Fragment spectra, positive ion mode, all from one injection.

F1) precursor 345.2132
m/z 229.1190   54, 228.1348   186 C10H18N3O3+, 211.1084   59 C10H15N2O3+, 194.0808   44, 183.1128   60 C9H15N2O2+, 152.0708   25, 136.0568   24, 118.0858   35, 117.1021   163 C5H13N2O+, 84.0810   23, 84.0441   65 C4H6NO+, 83.0602   32, 72.0805   999 C4H10N+, 70.0648   34
Call: C15H29N4O5+; most likely C15H28N4O5 as [M+H]+. No structure assigned. tR 2.0 min.
Structure candidates for C15H28N4O5 [M+H]+, most likely first: 49% Val-Gln-Val, CC(C)C(N)C(=O)NC(CCC(N)=O)C(=O)NC(C(=O)O)C(C)C; 4% Val-Val-Gln, CC(C)C(N)C(=O)NC(C(=O)NC(CCC(N)=O)C(=O)O)C(C)C; 47% not listed

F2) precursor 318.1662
m/z 318.1664   14 C13H24N3O6+ (precursor), 283.1291   12, 272.1609   53 C12H22N3O4+ (loss of CH2O2), 247.1291   237 C10H19N2O5+ (loss of C3H5NO), 237.1238   55 C12H17N2O3+ (loss of CH7NO3), 230.1027   85 C10H16NO5+ (loss of C3H8N2O), 229.1186   17, 219.0979   41 C8H15N2O5+ (loss of C5H9NO), 201.1234   27, 201.0872   72 C8H13N2O4+, 184.0970   203 C9H14NO3+, 184.0607   119 C8H10NO4+, 183.0767   15, 166.0501   44 C8H8NO3+, 156.1020   92 C8H14NO2+, 155.0815   52 C7H11N2O2+, 148.0605   26, 138.0915   18, 138.0551   37, 130.0499   152 C5H8NO3+, 118.0863   576 C5H12NO2+, 110.0601   37, 102.0550   14, 98.0964   45 C6H12N+, 89.0709   44 C3H9N2O+, 84.0443   204 C4H6NO+, 82.0651   12, 72.0807   999 C4H10N+
Call: C13H24N3O6+; most likely C13H23N3O6 as [M+H]+. No structure assigned. tR 1.9 min.
Structure candidates for C13H23N3O6 [M+H]+, most likely first: 20% CC(N)C(=O)NC(CCC(=O)NC(C(=O)O)C(C)C)C(=O)O (in silico); 5% Ala-Glu-Val, CC(N)C(=O)NC(CCC(=O)O)C(=O)NC(C(=O)O)C(C)C; 75% not listed

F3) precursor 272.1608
m/z 208.0607   181, 201.1231   61 C9H17N2O3+ (loss of C3H5NO), 184.0973   132 C9H14NO3+ (loss of C3H8N2O), 184.0602   45 C8H10NO4+ (loss of C4H12N2), 180.0655   106 C9H10NO3+ (loss of C3H12N2O), 166.0497   32, 164.0702   73 C9H10NO2+, 162.0550   199 C9H8NO2+, 156.1017   62 C8H14NO2+, 152.0708   24, 143.1183   34, 138.0916   45 C8H12NO+, 138.0551   46 C7H8NO2+, 134.0600   108 C8H8NO+, 130.0501   78 C5H8NO3+, 127.9660   27, 126.0906   38, 110.0601   75 C6H8NO+, 98.0962   999 C6H12N+, 89.0706   31, 85.0281   106 C4H5O2+, 84.0441   238 C4H6NO+, 82.0648   32, 81.0696   50 C6H9+, 72.0805   419 C4H10N+, 70.0649   38, 65.9151   21, 57.0332   30
Call: The ion is C12H22N3O4+. tR 1.9 min.

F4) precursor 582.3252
m/z 582.3247   130 C26H44N7O8+ (precursor), 469.7487   36, 368.1939   47, 351.1681   63, 334.0580   34, 240.1341   74 C11H18N3O3+, 215.1392   224 C10H19N2O3+, 150.0796   37, 129.1021   999 C6H13N2O+, 129.0665   40, 84.0805   130 C5H10N+
Call: C26H44N7O8+; most likely C26H43N7O8 as [M+H]+. No structure assigned. tR 2.0 min.
Structure candidates for C26H43N7O8 [M+H]+, most likely first: 21% CC(C)C(NC(=O)C1CCCN1C(=O)C(CCCCN)NC(=O)C(CCC(N)=O)NC(=O)C1CCC(=O)N1)C(=O)O (in silico); 79% not listed

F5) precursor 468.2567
m/z 468.2576   268 C20H34N7O6+ (precursor), 459.9347   36, 371.2036   96 C15H27N6O5+ (loss of C5H7NO), 256.1407   999 C10H18N5O3+, 228.1461   284, 214.1185   50 C9H16N3O3+, 213.1237   661 C10H17N2O3+, 140.0820   45 C6H10N3O+, 116.0705   80 C5H10NO2+, 115.0864   302 C5H11N2O+, 112.0866   159 C5H10N3+, 100.0395   36, 81.0583   36, 70.0649   611 C4H8N+
Call: C20H34N7O6+; most likely C20H33N7O6 as [M+H]+. No structure assigned. tR 1.9 min.

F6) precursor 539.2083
m/z 318.1190   470, 298.2065   21, 258.9062   21, 228.0868   119 C10H14NO5+, 210.0763   31, 186.0764   69 C8H12NO4+, 168.0656   699 C8H10NO3+, 154.9855   21, 150.0556   33, 138.0549   227 C7H8NO2+, 126.0547   999 C6H8NO2+, 109.0281   67 C6H5O2+, 108.0441   174 C6H6NO+, 98.0597   69 C5H8NO+, 84.0440   201 C4H6NO+
Call: C21H35N2O14+; most likely C21H34N2O14 as [M+H]+. No structure assigned. Class: Organooxygen compounds. tR 1.9 min.
Structure candidates for C21H34N2O14 [M+H]+, most likely first: 12% (DAG)(NAM)-None, CC(=O)NC1C(OC2C(CO)OC(O)C(NC(C)=O)C2OC(C)C(=O)O)OC(COC(C)=O)C(O)C1O; 8% CC(=O)NC1C(O)OC(CO)C(OC2OC(COC(C)=O)C(O)C(OC(C)C(=O)O)C2NC(C)=O)C1O (in silico); 5% (NAG)(DAM)-None, CC(=O)NC1C(OC2C(COC(C)=O)OC(O)C(NC(C)=O)C2OC(C)C(=O)O)OC(CO)C(O)C1O; 75% not listed

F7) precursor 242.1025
m/z 242.1038   118 C11H16NO5+ (precursor), 196.0967   237 C10H14NO3+ (loss of CH2O2), 189.9128   55, 178.0861   157 C10H12NO2+ (loss of CH2O2 + H2O), 168.1023   120 C9H14NO2+ (loss of C2H2O3), 164.0820   71, 150.0912   999 C9H12NO+ (loss of C2H4O4), 139.0750   95 C8H11O2+, 136.0757   114 C8H10NO+, 130.0494   98 C5H8NO3+, 122.0962   322 C8H12N+, 119.1244   48, 112.0755   206 C6H10NO+, 111.0676   346, 110.0596   100 C6H8NO+, 108.0804   86 C7H10N+, 95.0608   51, 95.0488   142 C6H7O+, 85.0281   172 C4H5O2+, 84.0808   57 C5H10N+, 84.0441   352 C4H6NO+, 83.0599   50, 81.0695   84 C6H9+, 74.0597   104 C3H8NO+, 70.0649   55 C4H8N+, 68.0490   55 C4H6N+, 67.0540   184 C5H7+, 57.0699   52 C4H9+
Call: The ion is C11H16NO5+. tR 1.8 min.

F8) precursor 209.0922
m/z 209.0927   20 C10H13N2O3+ (precursor), 181.0973   82 C9H13N2O2+ (loss of CO), 161.0389   11, 147.0228   16, 135.0232   127, 133.0076   22, 125.0708   42 C6H9N2O+ (loss of C4H4O2), 123.0231   86, 117.0123   33, 105.0124   54, 84.0441   374 C4H6NO+, 70.0649   999 C4H8N+, 56.0494   14
Call: The ion is C10H13N2O3+. tR 1.9 min.
Structure candidates, most likely first: 21% 1,7-diazatricyclo[7.3.0.03,7]dodecane-2,6,8-trione, O=C1C2CCC(=O)N2C(=O)C2CCCN12 as [M+H]+; 10% Cyclo(Pro-Glu), O=C(O)CCC1NC(=O)C2CCCN2C1=O as [M+H-H2O]+; 6% PyroGlu-Pro, O=C1CCC(C(=O)N2CCCC2C(=O)O)N1 as [M+H-H2O]+; 63% not listed

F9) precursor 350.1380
m/z 350.1386   27 C13H24N3O6S+ (precursor), 279.1021   220, 262.0753   36, 256.1295   116 C11H18N3O4+ (loss of C2H6O2S), 219.0979   61 C8H15N2O5+, 216.0693   109 C9H14NO3S+, 201.0872   116 C8H13N2O4+, 185.0928   23, 184.0606   213 C8H10NO4+, 170.0635   28, 168.0657   166 C8H10NO3+, 166.0500   58 C8H8NO3+, 155.0814   51 C7H11N2O2+, 150.0583   999 C5H12NO2S+, 148.0602   33, 138.0549   33, 133.0317   579 C5H9O2S+, 130.0497   195 C5H8NO3+, 127.0863   29, 122.0599   75 C7H8NO+, 110.0599   41 C6H8NO+, 104.0526   417 C4H10NS+, 102.0547   64 C4H8NO2+, 89.0708   33, 86.0598   25, 84.0441   198 C4H6NO+, 82.0648   38, 61.0105   53 C2H5S+
Call: C13H24N3O6S+; most likely C13H23N3O6S as [M+H]+. No structure assigned. tR 1.9 min.
Structure candidates for C13H23N3O6S [M+H]+, most likely first: 22% CSCCC(NC(=O)CCC(NC(=O)C(C)N)C(=O)O)C(=O)O (in silico); 78% not listed

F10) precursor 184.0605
m/z 184.0606   260 C8H10NO4+ (precursor), 138.0549   999 C7H8NO2+ (loss of CH2O2), 126.0547   509 C6H8NO2+ (loss of C2H2O2), 125.0704   70, 124.0863   67, 120.1571   69, 114.0549   100 C5H8NO2+ (loss of C3H2O2), 110.0598   342 C6H8NO+ (loss of C2H2O3), 108.0444   77 C6H6NO+ (loss of C2H4O3), 107.0608   78, 100.0390   157 C4H6NO2+ (loss of C4H4O2), 98.0598   356 C5H8NO+ (loss of C3H2O3), 96.0443   224 C5H6NO+ (loss of C3H4O3), 95.0603   61, 87.0443   77 C4H7O2+ (loss of C4H3NO2), 84.0807   61 C5H10N+ (loss of C3O4), 84.0441   157 C4H6NO+, 82.0646   151 C5H8N+, 81.0444   210, 72.9371   68, 72.0807   62, 72.0445   65 C3H6NO+, 70.0648   178 C4H8N+, 67.0539   188 C5H7+, 57.0334   82 C3H5O+, 56.0493   640 C3H6N+, 55.0542   118 C4H7+, 55.0176   335 C3H3O+
Call: The ion is C8H10NO4+. tR 2.1 min.

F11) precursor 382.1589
m/z 382.1583   428 C15H25N3NaO7+ (precursor), 364.9236   23, 295.1263   24, 270.1912   20, 233.1264   177 C11H18N2NaO2+, 212.0530   444 C7H11NNaO5+, 211.1053   729 C8H16N2NaO3+, 194.0428   40 C7H9NNaO4+, 173.0919   46 C7H13N2O3+, 167.9071   21, 166.0839   479 C7H13NNaO2+, 165.0998   999 C7H14N2NaO+, 165.0669   26, 165.0535   22, 150.0876   24, 147.0460   20, 136.0756   44 C8H10NO+, 100.0560   21, 99.0395   21, 84.0805   47 C5H10N+
Call: C15H25N3NaO7+; most likely C15H25N3O7 as [M+Na]+. No structure assigned. tR 1.9 min.

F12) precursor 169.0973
m/z 169.0972   197 C8H13N2O2+ (precursor), 151.0866   667 C8H11N2O+ (loss of H2O), 133.0760   156 C8H9N2+ (loss of 2 H2O), 125.0709   746 C6H9N2O+ (loss of C2H4O), 123.0916   59 C7H11N2+ (loss of CH2O2), 122.0835   153 C7H10N2+•, 121.0759   491 C7H9N2+ (loss of CH4O2), 117.9665   53, 110.0837   45, 109.0759   775 C6H9N2+ (loss of C2H4O2), 108.0683   124 C6H8N2+•, 107.0604   122 C6H7N2+ (loss of C2H6O2), 98.0600   95 C5H8NO+ (loss of C3H5NO), 97.0760   70 C5H9N2+ (loss of C3H4O2), 97.0393   130 C4H5N2O+ (loss of C4H8O), 96.0680   91, 95.0602   56 C5H7N2+ (loss of C3H6O2), 84.0440   56 C4H6NO+ (loss of C4H7NO), 82.0646   53 C5H8N+ (loss of C3H5NO2), 80.0493   276 C5H6N+ (loss of C3H7NO2), 72.1032   42, 72.0442   110 C3H6NO+ (loss of C5H7NO), 70.0649   999 C4H8N+ (loss of C4H5NO2), 67.0540   56 C5H7+, 66.0338   80 C4H4N+, 56.0494   41 C3H6N+, 55.9344   95, 53.0384   50 C4H5+
Call: C8H13N2O2+; most likely C8H12N2O2 as [M+H]+. No structure assigned. tR 1.9 min.
Structure candidates for C8H12N2O2 [M+H]+, most likely first: 24% 2-[5-(2-hydroxyethyl)pyrazin-2-yl]ethanol, OCCc1cnc(CCO)cn1; 15% 2-[6-(2-hydroxyethyl)pyrazin-2-yl]ethanol, OCCc1cncc(CCO)n1; 4% 2-[3-(2-hydroxyethyl)pyrazin-2-yl]ethanol, OCCc1nccnc1CCO; 57% not listed

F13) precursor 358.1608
m/z 312.1555   111 C14H22N3O5+ (loss of CH2O2), 302.7049   51, 294.1432   80, 268.0792   136, 241.0819   109 C10H13N2O5+, 223.0713   163 C10H11N2O4+, 222.0697   51, 201.1229   73 C9H17N2O3+, 195.0763   67 C9H11N2O3+, 184.0968   188 C9H14NO3+, 138.0909   139 C8H12NO+, 130.0497   300 C5H8NO3+, 126.0914   83 C7H12NO+, 125.0210   70, 118.0860   229 C5H12NO2+, 84.0805   82 C5H10N+, 84.0441   964 C4H6NO+, 72.0805   999 C4H10N+, 70.0648   112 C4H8N+
Call: The ion is C15H24N3O7+. tR 1.9 min.

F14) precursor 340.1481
m/z 340.1483   387 C13H23N3NaO6+ (precursor), 321.6789   27, 269.1111   174 C10H18N2NaO5+ (loss of C3H5NO), 251.0995   67 C10H16N2NaO4+ (loss of C3H7NO2), 241.0795   999 C8H14N2NaO5+ (loss of C5H9NO), 223.0692   287 C8H12N2NaO4+, 206.0423   92 C8H9NNaO4+, 180.0269   109 C6H7NNaO4+, 170.0423   85 C5H9NNaO4+, 152.0315   216 C5H7NNaO3+, 140.0679   183 C5H11NNaO2+, 112.0367   43 C3H7NNaO2+, 101.9775   25, 84.0803   32, 84.0442   39
Call: C13H23N3NaO6+; most likely C13H23N3O6 as [M+Na]+. No structure assigned. tR 1.9 min.

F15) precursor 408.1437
m/z 390.1337   128 C15H24N3O7S+ (loss of H2O), 296.1251   76, 259.0928   114 C10H15N2O6+, 242.0673   52, 241.0823   273 C10H13N2O5+, 223.0718   36, 216.0692   266 C9H14NO3S+, 215.0851   36, 214.0713   26, 213.0877   35, 198.0592   34, 195.0766   71 C9H11N2O3+, 170.0636   54 C8H12NOS+, 168.0655   352 C8H10NO3+, 167.0818   63 C8H11N2O2+, 150.0583   999 C5H12NO2S+, 148.0605   221 C5H10NO4+, 142.0490   25, 133.0317   570 C5H9O2S+, 131.0157   51 C5H7O2S+, 130.0497   428 C5H8NO3+, 129.0657   32, 122.0598   186 C7H8NO+, 114.0550   25, 104.0526   440 C4H10NS+, 102.0547   104 C4H8NO2+, 86.0599   32, 84.0441   844 C4H6NO+
Call: C15H26N3O8S+; most likely C15H25N3O8S as [M+H]+. No structure assigned. tR 2.0 min.
Structure candidates for C15H25N3O8S [M+H]+, most likely first: 23% gamma-Glutamyl-gamma-glutamyl-methionine, CSCCC(NC(=O)CCC(NC(=O)CCC(N)C(=O)O)C(=O)O)C(=O)O; 3% CSCCC(NC(=O)CCC(N)C(=O)NC(CCC(=O)O)C(=O)O)C(=O)O (in silico); 74% not listed

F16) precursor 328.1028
m/z 328.1045   42 C14H18NO8+ (precursor), 282.0977   83 C13H16NO6+ (loss of CH2O2), 236.0922   43 C12H14NO4+ (loss of C2H4O4), 218.0811   93 C12H12NO3+, 196.0605   36, 181.0494   999 C9H9O4+, 180.0655   77 C9H10NO3+, 174.0760   54 C7H12NO4+, 165.0540   62 C9H9O3+, 156.0652   402 C7H10NO3+, 154.8454   32, 153.0541   45 C8H9O3+, 152.0710   57 C8H10NO2+, 139.0390   46 C7H7O3+, 138.0551   46 C7H8NO2+, 130.0495   40 C5H8NO3+, 128.0699   64 C6H10NO2+, 127.0384   83 C6H7O3+, 114.1054   28, 110.0597   79 C6H8NO+, 97.0279   132 C5H5O2+, 85.0281   137 C4H5O2+, 84.0440   276 C4H6NO+, 70.0649   38
Call: C14H18NO8+; most likely C14H17NO8 as [M+H]+. No structure assigned. tR 2.0 min.

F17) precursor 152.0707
m/z 152.0705   43 C8H10NO2+ (precursor), 134.0596   15, 124.0757   17, 110.0599   353 C6H8NO+ (loss of C2H2O), 109.0524   15, 92.8996   10, 92.0495   14, 83.0489   808 C5H7O+ (loss of C3H3NO), 82.0649   999 C5H8N+ (loss of C3H2O2), 81.0333   107 C5H5O+ (loss of C3H5NO), 80.0492   90 C5H6N+ (loss of C3H4O2), 79.0540   16, 72.9371   13, 71.9292   15, 69.9501   16, 68.0492   26, 67.0539   34, 67.0414   81, 65.0384   66 C5H5+ (loss of C3H5NO2), 55.0541   89 C4H7+ (loss of C4H3NO2), 53.0384   33
Call: The ion is C8H10NO2+. tR 2.0 min.

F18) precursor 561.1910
m/z 561.1905   732 C21H34N2NaO14+ (precursor), 489.1703   160 C20H29N2O12+ (loss of CH5NaO2), 471.1574   41 C18H28N2NaO11+ (loss of C3H6O3), 460.1431   51, 409.6575   31, 388.1209   38, 340.1000   999 C13H19NNaO8+, 268.0781   55 C10H15NNaO6+, 250.0683   301 C10H13NNaO5+, 244.0792   280 C8H15NNaO6+, 226.0686   104 C8H13NNaO5+, 148.0363   67 C6H7NNaO2+, 125.0204   164 C4H6NaO3+, 89.0768   27
Call: C21H34N2NaO14+; most likely C21H34N2O14 as [M+Na]+. No structure assigned. tR 1.9 min.
Structure candidates for C21H34N2O14 [M+Na]+, most likely first: 13% CC(=O)NC1C(O)OC(CO)C(OC2OC(COC(C)=O)C(O)C(OC(C)C(=O)O)C2NC(C)=O)C1O (in silico); 12% (NAG)(DAM)-None, CC(=O)NC1C(OC2C(COC(C)=O)OC(O)C(NC(C)=O)C2OC(C)C(=O)O)OC(CO)C(O)C1O; 4% (DAG)(NAM)-None, CC(=O)NC1C(OC2C(CO)OC(O)C(NC(C)=O)C2OC(C)C(=O)O)OC(COC(C)=O)C(O)C1O; 71% not listed

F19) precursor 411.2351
m/z 411.2371   156 C18H31N6O5+ (precursor), 314.1836   63, 267.0150   26, 225.9818   31, 213.1236   480 C10H17N2O3+, 199.1187   999 C8H15N4O2+, 199.0979   37, 162.1895   27, 157.0969   385 C7H13N2O2+, 139.0866   82 C7H11N2O+, 136.9368   30, 130.0971   46 C5H12N3O+, 116.0705   95 C5H10NO2+, 115.0863   238 C5H11N2O+, 114.1022   54 C5H12N3+, 112.0864   84 C5H10N3+, 70.0648   450 C4H8N+
Call: C18H31N6O5+; most likely C18H30N6O5 as [M+H]+. No structure assigned. tR 2.1 min.
Structure candidates for C18H30N6O5 [M+H]+, most likely first: 16% CC(=O)NC(CCCNC(=N)N)C(=O)N1CCCC1C(=O)N1CCCC1C(=O)O (in silico); 84% not listed

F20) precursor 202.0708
m/z 202.0712   95 C8H12NO5+ (precursor), 184.0605   474 C8H10NO4+ (loss of H2O), 166.0499   21, 156.0652   79 C7H10NO3+ (loss of CH2O2), 140.0704   27, 138.0548   957 C7H8NO2+ (loss of CH2O2 + H2O), 126.0547   240 C6H8NO2+ (loss of C2H4O3), 112.0754   20, 110.0598   999 C6H8NO+ (loss of C2H4O4), 102.0546   43 C4H8NO2+, 101.0230   124 C4H5O3+, 100.0390   132 C4H6NO2+, 98.0597   86 C5H8NO+, 96.0441   115 C5H6NO+, 85.0281   44 C4H5O2+, 84.0441   45 C4H6NO+, 82.0648   62 C5H8N+, 80.0491   86 C5H6N+, 74.0597   83 C3H8NO+, 74.0232   37, 73.0281   77 C3H5O2+, 72.0439   36, 68.0491   26, 67.0539   84 C5H7+, 58.0649   44 C3H8N+, 57.0333   58 C3H5O+, 56.0493   382 C3H6N+, 55.0176   205 C3H3O+
Call: The ion is C8H12NO5+. tR 2.0 min.

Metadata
Source: Amycolatopsis japonicum
Acquired on: Orbitrap ID-X
Preparation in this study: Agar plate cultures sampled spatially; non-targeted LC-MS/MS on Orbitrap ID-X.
Genotype: EDDS gene deletion mutant
Setting: agar plate
Title: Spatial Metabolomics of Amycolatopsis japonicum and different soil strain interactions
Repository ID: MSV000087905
